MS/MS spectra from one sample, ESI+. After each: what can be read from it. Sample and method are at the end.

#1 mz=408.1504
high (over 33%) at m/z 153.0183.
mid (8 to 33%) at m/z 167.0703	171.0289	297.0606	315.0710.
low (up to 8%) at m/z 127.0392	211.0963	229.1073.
Ion C16H26NO11+, likely [M+NH4]+ of C16H22O11; structure open. Class: Benzene and substituted derivatives. Observed at 3.2 min.
Annotated peaks: m/z 127.0392 C6H7O3+; m/z 153.0183 C7H5O4+; m/z 167.0703 C9H11O3+; m/z 171.0289 C7H7O5+; m/z 211.0963 C11H15O4+; m/z 229.1073 C11H17O5+; m/z 297.0606 C13H13O8+; m/z 315.0710 C13H15O9+
Structure candidates for C16H22O11 [M+NH4]+, most likely first: CC(O)COC1OC(COC(=O)c2cc(O)c(O)c(O)c2)C(O)C(O)C1O: 0.49; CC(CO)OC1OC(COC(=O)c2cc(O)c(O)c(O)c2)C(O)C(O)C1O (in silico): 0.07; not listed: 0.44

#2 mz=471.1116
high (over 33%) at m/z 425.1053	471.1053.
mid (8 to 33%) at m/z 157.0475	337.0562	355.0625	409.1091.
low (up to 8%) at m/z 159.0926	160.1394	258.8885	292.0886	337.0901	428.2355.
Unassigned. Observed at 3.3 min.

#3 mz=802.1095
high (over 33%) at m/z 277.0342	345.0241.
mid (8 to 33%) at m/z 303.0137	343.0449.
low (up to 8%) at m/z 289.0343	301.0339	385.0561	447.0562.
Ion C34H28NO22+, likely [M+NH4]+ of C34H24O22; structure open. Class: Tannins. Observed at 2.0 min.
Annotated peaks: m/z 277.0342 C13H9O7+; m/z 289.0343 C14H9O7+; m/z 301.0339 C15H9O7+; m/z 343.0449 C17H11O8+; m/z 345.0241 C16H9O9+; m/z 385.0561 C19H13O9+; m/z 447.0562 C20H15O12+
Structure candidates for C34H24O22 [M+NH4]+, most likely first: Pedunculagin, O=C1OCC2OC(O)C3OC(=O)c4cc(O)c(O)c(O)c4-c4c(cc(O)c(O)c4O)C(=O)OC3C2OC(=O)c2cc(O)c(O)c(O)c2-c2c1cc(O)c(O)c2O: 0.53; Casuariin, O=C1OCC(O)C(C2OC(=O)c3cc(O)c(O)c(O)c3-c3c(O)c(O)c(O)c4c3C(=O)OC2C4O)OC(=O)c2cc(O)c(O)c(O)c2-c2c1cc(O)c(O)c2O: 0.08; not listed: 0.39

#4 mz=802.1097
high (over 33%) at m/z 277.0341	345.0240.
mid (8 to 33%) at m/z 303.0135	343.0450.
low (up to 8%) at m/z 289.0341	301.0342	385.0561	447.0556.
Ion C34H28NO22+, likely [M+NH4]+ of C34H24O22; structure open. Class: Tannins. Observed at 2.7 min.
Annotated peaks: m/z 277.0341 C13H9O7+; m/z 289.0341 C14H9O7+; m/z 301.0342 C15H9O7+; m/z 343.0450 C17H11O8+; m/z 345.0240 C16H9O9+; m/z 385.0561 C19H13O9+; m/z 447.0556 C20H15O12+
Structure candidates for C34H24O22 [M+NH4]+, most likely first: Pedunculagin, O=C1OCC2OC(O)C3OC(=O)c4cc(O)c(O)c(O)c4-c4c(cc(O)c(O)c4O)C(=O)OC3C2OC(=O)c2cc(O)c(O)c(O)c2-c2c1cc(O)c(O)c2O: 0.53; Casuariin, O=C1OCC(O)C(C2OC(=O)c3cc(O)c(O)c(O)c3-c3c(O)c(O)c(O)c4c3C(=O)OC2C4O)OC(=O)c2cc(O)c(O)c(O)c2-c2c1cc(O)c(O)c2O: 0.08; not listed: 0.39

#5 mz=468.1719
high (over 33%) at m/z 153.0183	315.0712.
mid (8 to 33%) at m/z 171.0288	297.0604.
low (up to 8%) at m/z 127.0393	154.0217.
Ion C18H30NO13+, likely [M+NH4]+ of C18H26O13; structure open. Observed at 2.4 min.
Annotated peaks: m/z 127.0393 C6H7O3+; m/z 153.0183 C7H5O4+; m/z 171.0288 C7H7O5+

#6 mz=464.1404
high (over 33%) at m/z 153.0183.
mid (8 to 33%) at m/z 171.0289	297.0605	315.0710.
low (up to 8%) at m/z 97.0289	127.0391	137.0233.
The ion is C18H26NO13+. Observed at 3.1 min.
Annotated peaks: m/z 97.0289 C5H5O2+; m/z 127.0391 C6H7O3+; m/z 137.0233 C7H5O3+; m/z 153.0183 C7H5O4+; m/z 171.0289 C7H7O5+; m/z 297.0605 C13H13O8+; m/z 315.0710 C13H15O9+

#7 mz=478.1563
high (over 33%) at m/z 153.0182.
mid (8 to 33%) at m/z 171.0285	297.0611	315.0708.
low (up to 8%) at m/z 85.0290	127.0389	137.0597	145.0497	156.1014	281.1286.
Ion C19H28NO13+, likely [M+NH4]+ of C19H24O13; structure open. Observed at 3.4 min.
Annotated peaks: m/z 85.0290 C4H5O2+; m/z 127.0389 C6H7O3+; m/z 137.0597 C8H9O2+; m/z 145.0497 C6H9O4+; m/z 153.0182 C7H5O4+; m/z 156.1014 C8H14NO2+; m/z 171.0285 C7H7O5+; m/z 297.0611 C13H13O8+; m/z 315.0708 C13H15O9+
Structure candidates for C19H24O13 [M+NH4]+, most likely first: O=C(OCC1OC(OC2C=CC(O)C(O)C2O)C(O)C(O)C1O)c1cc(O)c(O)c(O)c1 (in silico): 0.05; CC(OC1OC(COC(=O)c2cc(O)c(O)c(O)c2)C(O)C(O)C1O)C1(O)CCOC1=O: 0.03; O=C(OCC1OC(OC2C(O)C=CC(O)C2O)C(O)C(O)C1O)c1cc(O)c(O)c(O)c1 (in silico): 0.03; not listed: 0.89

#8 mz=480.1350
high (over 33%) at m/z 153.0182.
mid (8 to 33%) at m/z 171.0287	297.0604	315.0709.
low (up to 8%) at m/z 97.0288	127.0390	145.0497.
The ion is C18H26NO14+. Observed at 2.6 min.
Annotated peaks: m/z 97.0288 C5H5O2+; m/z 127.0390 C6H7O3+; m/z 145.0497 C6H9O4+; m/z 153.0182 C7H5O4+; m/z 171.0287 C7H7O5+; m/z 297.0604 C13H13O8+; m/z 315.0709 C13H15O9+

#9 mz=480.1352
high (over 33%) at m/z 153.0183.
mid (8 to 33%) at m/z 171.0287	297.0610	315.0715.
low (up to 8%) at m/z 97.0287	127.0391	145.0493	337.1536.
Ion C18H26NO14+, likely [M+NH4]+ of C18H22O14; structure open. Observed at 2.1 min.
Annotated peaks: m/z 97.0287 C5H5O2+; m/z 127.0391 C6H7O3+; m/z 145.0493 C6H9O4+; m/z 153.0183 C7H5O4+; m/z 171.0287 C7H7O5+; m/z 297.0610 C13H13O8+; m/z 315.0715 C13H15O9+

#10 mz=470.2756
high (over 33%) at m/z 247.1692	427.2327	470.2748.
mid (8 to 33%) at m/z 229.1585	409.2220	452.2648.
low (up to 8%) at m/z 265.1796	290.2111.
The ion is C24H40NO8+. Observed at 3.3 min.
Annotated peaks: m/z 229.1585 C16H21O+; m/z 247.1692 C16H23O2+; m/z 265.1796 C16H25O3+; m/z 290.2111 C18H28NO2+; m/z 409.2220 C22H33O7+; m/z 427.2327 C22H35O8+; m/z 452.2648 C24H38NO7+; m/z 470.2748 C24H40NO8+ (precursor)

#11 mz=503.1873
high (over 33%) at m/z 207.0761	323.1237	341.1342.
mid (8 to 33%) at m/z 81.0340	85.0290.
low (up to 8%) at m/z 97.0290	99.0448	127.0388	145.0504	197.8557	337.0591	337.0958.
Ion C21H31N2O12+, likely [M+H]+ of C21H30N2O12; structure open. Observed at 3.3 min.
Annotated peaks: m/z 81.0340 C5H5O+; m/z 85.0290 C4H5O2+; m/z 97.0290 C5H5O2+; m/z 99.0448 C5H7O2+; m/z 127.0388 C6H7O3+; m/z 145.0504 C6H9O4+; m/z 207.0761 C10H11N2O3+; m/z 323.1237 C15H19N2O6+; m/z 341.1342 C15H21N2O7+

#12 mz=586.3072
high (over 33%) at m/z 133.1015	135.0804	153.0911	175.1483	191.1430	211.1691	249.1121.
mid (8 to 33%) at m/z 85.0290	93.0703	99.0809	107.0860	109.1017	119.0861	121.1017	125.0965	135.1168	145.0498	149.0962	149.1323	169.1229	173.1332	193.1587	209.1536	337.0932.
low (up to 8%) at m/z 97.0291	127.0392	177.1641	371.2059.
Ion C25H48NO14+, likely [M+NH4]+ of C25H44O14; structure open. Observed at 3.5 min.
Annotated peaks: m/z 85.0290 C4H5O2+; m/z 93.0703 C7H9+; m/z 97.0291 C5H5O2+; m/z 99.0809 C6H11O+; m/z 107.0860 C8H11+; m/z 109.1017 C8H13+; m/z 119.0861 C9H11+; m/z 121.1017 C9H13+; m/z 125.0965 C8H13O+; m/z 127.0392 C6H7O3+; m/z 133.1015 C10H13+; m/z 135.0804 C9H11O+; m/z 135.1168 C10H15+; m/z 145.0498 C6H9O4+; m/z 149.0962 C10H13O+; m/z 149.1323 C11H17+; m/z 153.0911 C9H13O2+; m/z 169.1229 C10H17O2+; m/z 173.1332 C13H17+; m/z 175.1483 C13H19+; m/z 177.1641 C13H21+; m/z 191.1430 C13H19O+; m/z 193.1587 C13H21O+; m/z 209.1536 C13H21O2+; m/z 211.1691 C13H23O2+; m/z 249.1121 C14H17O4+

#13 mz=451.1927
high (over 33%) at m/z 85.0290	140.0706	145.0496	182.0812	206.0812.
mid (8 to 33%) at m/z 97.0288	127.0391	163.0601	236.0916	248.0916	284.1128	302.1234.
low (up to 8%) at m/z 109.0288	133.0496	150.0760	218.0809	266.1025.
Ion C18H31N2O11+, likely [M+NH4]+ of C18H27NO11; structure open. Observed at 3.6 min.
Annotated peaks: m/z 85.0290 C4H5O2+; m/z 97.0288 C5H5O2+; m/z 109.0288 C6H5O2+; m/z 127.0391 C6H7O3+; m/z 133.0496 C5H9O4+; m/z 140.0706 C7H10NO2+; m/z 145.0496 C6H9O4+; m/z 150.0760 C5H12NO4+; m/z 163.0601 C6H11O5+; m/z 182.0812 C9H12NO3+; m/z 206.0812 C11H12NO3+; m/z 218.0809 C12H12NO3+; m/z 236.0916 C12H14NO4+; m/z 248.0916 C13H14NO4+; m/z 284.1128 C13H18NO6+; m/z 302.1234 C13H20NO7+

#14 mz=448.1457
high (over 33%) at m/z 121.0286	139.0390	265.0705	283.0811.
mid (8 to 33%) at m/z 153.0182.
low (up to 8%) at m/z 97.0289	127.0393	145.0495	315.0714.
Tentative composition C18H26NO12+. Observed at 3.6 min.
Annotated peaks: m/z 97.0289 C5H5O2+; m/z 121.0286 C7H5O2+; m/z 127.0393 C6H7O3+; m/z 139.0390 C7H7O3+; m/z 145.0495 C6H9O4+; m/z 153.0182 C7H5O4+; m/z 265.0705 C13H13O6+; m/z 283.0811 C13H15O7+; m/z 315.0714 C13H15O9+

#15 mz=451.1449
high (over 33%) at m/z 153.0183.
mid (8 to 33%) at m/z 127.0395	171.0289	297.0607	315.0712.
Ion C18H27O13+, likely [M+H]+ of C18H26O13; structure open. Observed at 2.4 min.
Annotated peaks: m/z 127.0395 C6H7O3+; m/z 153.0183 C7H5O4+; m/z 171.0289 C7H7O5+; m/z 315.0712 C13H15O9+
Structure candidates for C18H26O13 [M+H]+, most likely first: CC(O)(CO)C(O)COC1OC(COC(=O)c2cc(O)c(O)c(O)c2)C(O)C(O)C1O: 0.12; CC(O)(COC1OC(COC(=O)c2cc(O)c(O)c(O)c2)C(O)C(O)C1O)C(O)CO (in silico): 0.06; not listed: 0.82

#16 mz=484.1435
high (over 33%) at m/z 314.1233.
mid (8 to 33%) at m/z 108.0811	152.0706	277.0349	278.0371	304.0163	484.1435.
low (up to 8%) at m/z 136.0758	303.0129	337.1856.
Ion C21H26NO12+, likely [M+H]+ of C21H25NO12; structure open. Observed at 2.3 min.
Annotated peaks: m/z 108.0811 C7H10N+; m/z 136.0758 C8H10NO+; m/z 152.0706 C8H10NO2+; m/z 277.0349 C13H9O7+; m/z 314.1233 C14H20NO7+; m/z 484.1435 C21H26NO12+ (precursor)

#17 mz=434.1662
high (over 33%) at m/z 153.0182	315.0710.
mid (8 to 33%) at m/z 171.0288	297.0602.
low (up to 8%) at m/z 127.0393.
Ion C18H28NO11+, likely [M+NH4]+ of C18H24O11; structure open. Observed at 3.5 min.
Annotated peaks: m/z 127.0393 C6H7O3+; m/z 153.0182 C7H5O4+; m/z 171.0288 C7H7O5+; m/z 315.0710 C13H15O9+

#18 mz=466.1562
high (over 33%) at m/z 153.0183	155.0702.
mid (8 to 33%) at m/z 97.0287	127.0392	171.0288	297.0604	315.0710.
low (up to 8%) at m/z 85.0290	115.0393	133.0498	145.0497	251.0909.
The ion is C18H28NO13+. Observed at 3.3 min.
Annotated peaks: m/z 85.0290 C4H5O2+; m/z 97.0287 C5H5O2+; m/z 115.0393 C5H7O3+; m/z 127.0392 C6H7O3+; m/z 133.0498 C5H9O4+; m/z 145.0497 C6H9O4+; m/z 153.0183 C7H5O4+; m/z 155.0702 C8H11O3+; m/z 171.0288 C7H7O5+; m/z 251.0909 C13H15O5+; m/z 315.0710 C13H15O9+

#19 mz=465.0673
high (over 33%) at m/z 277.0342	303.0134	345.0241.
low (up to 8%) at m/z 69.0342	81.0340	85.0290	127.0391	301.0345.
The ion is C20H17O13+. Class: Tannins. Observed at 1.9 min.
Annotated peaks: m/z 69.0342 C4H5O+; m/z 81.0340 C5H5O+; m/z 85.0290 C4H5O2+; m/z 127.0391 C6H7O3+; m/z 277.0342 C13H9O7+; m/z 301.0345 C15H9O7+; m/z 345.0241 C16H9O9+

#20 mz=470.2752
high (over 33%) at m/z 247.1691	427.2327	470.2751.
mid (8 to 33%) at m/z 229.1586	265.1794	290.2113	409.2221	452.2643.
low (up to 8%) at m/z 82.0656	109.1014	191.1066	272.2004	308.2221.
The ion is C24H40NO8+. Observed at 1.9 min.
Annotated peaks: m/z 82.0656 C5H8N+; m/z 109.1014 C8H13+; m/z 191.1066 C12H15O2+; m/z 229.1586 C16H21O+; m/z 247.1691 C16H23O2+; m/z 265.1794 C16H25O3+; m/z 272.2004 C18H26NO+; m/z 290.2113 C18H28NO2+; m/z 308.2221 C18H30NO3+; m/z 409.2221 C22H33O7+; m/z 427.2327 C22H35O8+; m/z 452.2643 C24H38NO7+; m/z 470.2751 C24H40NO8+ (precursor)

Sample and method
Organism: Neolitsea sericea
Acquired on: Orbitrap Fusion
Study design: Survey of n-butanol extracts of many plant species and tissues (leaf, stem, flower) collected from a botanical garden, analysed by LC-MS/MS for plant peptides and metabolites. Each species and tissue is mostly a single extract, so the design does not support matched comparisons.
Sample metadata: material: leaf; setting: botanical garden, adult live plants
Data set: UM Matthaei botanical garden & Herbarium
Keywords: Plant peptides
